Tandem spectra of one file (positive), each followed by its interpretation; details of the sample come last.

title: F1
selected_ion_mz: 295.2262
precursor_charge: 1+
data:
  277.216: 100.0  # C18H29O2+ (loss of H2O)
  81.070: 89.3  # C6H9+
  95.086: 86.5  # C7H11+
  295.227: 65.9  # C18H31O3+ precursor
  67.055: 61.3  # C5H7+
  93.070: 57.8  # C7H9+
  109.101: 55.5  # C8H13+ (loss of C10H18O3)
  107.085: 54.0  # C8H11+ (loss of C10H20O3)
  121.101: 51.1  # C9H13+ (loss of C9H18O3)
  95.049: 49.6  # C6H7O+
  99.044: 43.9  # C5H7O2+ (loss of C13H24O)
  69.070: 41.5  # C5H9+
  135.117: 41.3  # C10H15+ (loss of C8H16O3)
  83.086: 40.5  # C6H11+
  71.049: 39.9  # C4H7O+
  85.065: 34.7  # C5H9O+
  95.016: 33.8
  105.070: 33.7  # C8H9+ (loss of C10H22O3)
  119.085: 33.6  # C9H11+ (loss of C9H20O3)
  147.117: 30.5  # C11H15+ (loss of C7H16O3)
  111.081: 30.2  # C7H11O+ (loss of C11H20O2)
  133.101: 30.0  # C10H13+ (loss of C8H18O3)
  57.070: 29.4  # C4H9+
  97.065: 28.2  # C6H9O+ (loss of C12H22O2)
  123.080: 27.6  # C8H11O+ (loss of C10H20O2)
  145.101: 27.0  # C11H13+ (loss of C7H18O3)
  125.096: 26.6  # C8H13O+ (loss of C10H18O2)
  237.091: 25.9
Annotation: The ion is C18H31O3+. tR 2.2 min.

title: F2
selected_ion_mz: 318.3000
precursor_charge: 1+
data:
  318.300: 100.0  # C18H40NO3+ precursor
  300.289: 40.9  # C18H38NO2+ (loss of H2O)
  88.076: 7.8  # C4H10NO+
  118.086: 5.6  # C5H12NO2+
  301.291: 5.5
  282.279: 4.4  # C18H36NO+ (loss of 2 H2O)
  106.086: 4.3  # C4H12NO2+
  102.091: 3.5  # C5H12NO+
  70.065: 2.8  # C4H8N+
  69.070: 2.5  # C5H9+
  83.085: 2.4  # C6H11+
  55.055: 2.4  # C4H7+
  256.264: 2.1  # C16H34NO+ (loss of C2H6O2)
  97.101: 1.0
  299.276: 1.0
  95.085: 1.0
Annotation: The ion is C18H40NO3+. tR 2.2 min.

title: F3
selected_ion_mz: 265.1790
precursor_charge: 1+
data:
  265.178: 100.0  # C16H25O3+ precursor
  247.169: 39.0  # C16H23O2+ (loss of H2O)
  95.086: 33.7  # C7H11+ (loss of C9H14O3)
  207.136: 29.2
  127.075: 24.7  # C7H11O2+ (loss of C9H14O)
  121.101: 23.5  # C9H13+ (loss of C7H12O3)
  81.070: 23.5  # C6H9+ (loss of C10H16O3)
  163.112: 23.1  # C11H15O+ (loss of C5H10O2)
  137.096: 21.8  # C9H13O+ (loss of C7H12O2)
  93.070: 21.3  # C7H9+ (loss of C9H16O3)
  67.055: 21.2  # C5H7+ (loss of C11H18O3)
  119.086: 21.0  # C9H11+ (loss of C7H14O3)
  149.096: 20.5  # C10H13O+ (loss of C6H12O2)
  109.101: 19.2  # C8H13+ (loss of C8H12O3)
  109.065: 19.1  # C7H9O+ (loss of C9H16O2)
  95.049: 19.0  # C6H7O+ (loss of C10H18O2)
  81.034: 17.7  # C5H5O+ (loss of C11H20O2)
  107.085: 16.3  # C8H11+ (loss of C8H14O3)
  123.080: 14.4  # C8H11O+ (loss of C8H14O2)
  91.054: 14.3  # C7H7+ (loss of C9H18O3)
  145.101: 14.0  # C11H13+ (loss of C5H12O3)
  113.060: 14.0  # C6H9O2+ (loss of C10H16O)
  79.054: 13.5  # C6H7+ (loss of C10H18O3)
  133.101: 13.4  # C10H13+ (loss of C6H12O3)
  135.117: 12.9  # C10H15+ (loss of C6H10O3)
  111.080: 12.7  # C7H11O+ (loss of C9H14O2)
  229.159: 12.2  # C16H21O+ (loss of 2 H2O)
  69.070: 11.8  # C5H9+ (loss of C11H16O3)
Annotation: The ion is C16H25O3+. tR 2.2 min.

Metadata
Acquired on: Q Exactive
Run type: blank
Method: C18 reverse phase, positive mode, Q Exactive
Title: CMI - SEED - Cecum Metabolomics
Keywords: rat, cecum, SEED, CMI
